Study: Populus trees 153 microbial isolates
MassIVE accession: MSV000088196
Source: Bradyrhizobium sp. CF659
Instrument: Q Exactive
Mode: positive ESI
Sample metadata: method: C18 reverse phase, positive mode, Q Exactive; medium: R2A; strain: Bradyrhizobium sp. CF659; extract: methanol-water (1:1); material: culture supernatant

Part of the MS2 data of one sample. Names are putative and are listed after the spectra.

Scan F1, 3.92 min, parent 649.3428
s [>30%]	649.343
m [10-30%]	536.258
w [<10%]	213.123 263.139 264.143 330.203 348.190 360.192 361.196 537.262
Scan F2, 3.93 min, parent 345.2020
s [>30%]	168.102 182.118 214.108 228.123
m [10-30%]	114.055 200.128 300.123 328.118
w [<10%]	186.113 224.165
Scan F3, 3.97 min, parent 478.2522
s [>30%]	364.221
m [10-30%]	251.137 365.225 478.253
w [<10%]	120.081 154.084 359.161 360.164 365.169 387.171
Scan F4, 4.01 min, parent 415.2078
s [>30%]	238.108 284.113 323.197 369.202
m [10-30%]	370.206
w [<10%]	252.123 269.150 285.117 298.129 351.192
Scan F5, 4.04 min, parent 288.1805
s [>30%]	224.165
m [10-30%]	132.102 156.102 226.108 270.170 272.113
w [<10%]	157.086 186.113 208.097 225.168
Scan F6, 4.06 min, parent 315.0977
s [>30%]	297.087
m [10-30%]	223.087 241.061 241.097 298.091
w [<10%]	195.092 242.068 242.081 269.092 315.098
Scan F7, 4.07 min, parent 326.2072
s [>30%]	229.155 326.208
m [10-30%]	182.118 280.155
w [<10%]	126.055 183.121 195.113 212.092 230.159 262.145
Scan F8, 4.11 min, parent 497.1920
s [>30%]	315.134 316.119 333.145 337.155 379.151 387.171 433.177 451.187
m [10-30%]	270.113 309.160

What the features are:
F1 (649.3428): No annotation.
F2 (345.2020): C16H29N2O6+; most likely C16H28N2O6 as [M+H]+. No structure assigned. Class: Carboxylic acids and derivatives.
Assigned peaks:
- m/z 114.055 C5H8NO2+
- m/z 168.102 C9H14NO2+ (loss of C7H15NO4)
- m/z 182.118 C10H16NO2+ (loss of C6H13NO4)
- m/z 186.113 C9H16NO3+ (loss of C7H13NO3)
- m/z 200.128 C10H18NO3+ (loss of C6H11NO3)
- m/z 214.108 C10H16NO4+ (loss of C6H13NO2)
- m/z 224.165 C13H22NO2+ (loss of C3H7NO4)
- m/z 228.123 C11H18NO4+ (loss of C5H11NO2)
F3 (478.2522): C22H37N3NaO7+; most likely C22H37N3O7 as [M+Na]+. No structure assigned.
Assigned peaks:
- m/z 251.137 C11H20N2NaO3+
- m/z 364.221 C17H31N3NaO4+ (loss of C5H6O3)
- m/z 365.169 C16H26N2NaO6+ (loss of C6H11NO)
- m/z 478.253 C22H37N3NaO7+ (precursor)
F4 (415.2078): C19H31N2O8+; most likely C19H30N2O8 as [M+H]+. No structure assigned.
Assigned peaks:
- m/z 238.108 C12H16NO4+ (loss of C7H15NO4)
- m/z 252.123 C13H18NO4+ (loss of C6H13NO4)
- m/z 269.150 C13H21N2O4+ (loss of C6H10O4)
- m/z 284.113 C13H18NO6+ (loss of C6H13NO2)
- m/z 298.129 C14H20NO6+ (loss of C5H11NO2)
- m/z 323.197 C17H27N2O4+ (loss of C2H4O4)
- m/z 351.192 C18H27N2O5+ (loss of CH2O2 + H2O)
- m/z 369.202 C18H29N2O6+ (loss of CH2O2)
F5 (288.1805): C14H26NO5+; most likely C14H25NO5 as [M+H]+. No structure assigned.
Assigned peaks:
- m/z 132.102 C6H14NO2+ (loss of C8H12O3)
- m/z 156.102 C8H14NO2+ (loss of C6H12O3)
- m/z 208.097 C11H14NO3+ (loss of C3H12O2)
- m/z 224.165 C13H22NO2+ (loss of CH2O2 + H2O)
- m/z 226.108 C11H16NO4+ (loss of C3H10O)
- m/z 270.170 C14H24NO4+ (loss of H2O)
F6 (315.0977): C16H15N2O5+; most likely C16H14N2O5 as [M+H]+. No structure assigned.
Assigned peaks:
- m/z 195.092 C13H11N2+ (loss of C3H4O5)
- m/z 223.087 C14H11N2O+ (loss of C2H4O4)
- m/z 241.061 C13H9N2O3+ (loss of C3H6O2)
- m/z 241.097 C14H13N2O2+ (loss of C2H2O3)
- m/z 242.081 C14H12NO3+ (loss of C2H3NO2)
- m/z 269.092 C15H13N2O3+ (loss of CH2O2)
- m/z 297.087 C16H13N2O4+ (loss of H2O)
- m/z 315.098 C16H15N2O5+ (precursor)
F7 (326.2072): C16H28N3O4+; most likely C16H27N3O4 as [M+H]+. No structure assigned.
Assigned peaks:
- m/z 126.055 C6H8NO2+
- m/z 182.118 C10H16NO2+ (loss of C6H12N2O2)
- m/z 195.113 C10H15N2O2+ (loss of C6H13NO2)
- m/z 212.092 C10H14NO4+ (loss of C6H14N2)
- m/z 229.155 C11H21N2O3+ (loss of C5H7NO)
- m/z 262.145 C15H20NO3+ (loss of CH8N2O)
- m/z 280.155 C15H22NO4+ (loss of CH6N2)
- m/z 326.208 C16H28N3O4+ (precursor)
F8 (497.1920): Composition C26H29N2O8+; not identified further.
Assigned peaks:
- m/z 270.113 C16H16NO3+
- m/z 309.160 C19H21N2O2+ (loss of C7H8O6)
- m/z 315.134 C17H19N2O4+ (loss of C9H10O4)
- m/z 316.119 C17H18NO5+ (loss of C9H11NO3)
- m/z 333.145 C17H21N2O5+ (loss of C9H8O3)
- m/z 337.155 C20H21N2O3+ (loss of C6H8O5)
- m/z 379.151 C18H23N2O7+ (loss of C8H6O)
- m/z 387.171 C24H23N2O3+ (loss of C2H6O5)
- m/z 433.177 C25H25N2O5+ (loss of CH2O2 + H2O)
- m/z 451.187 C25H27N2O6+ (loss of CH2O2)
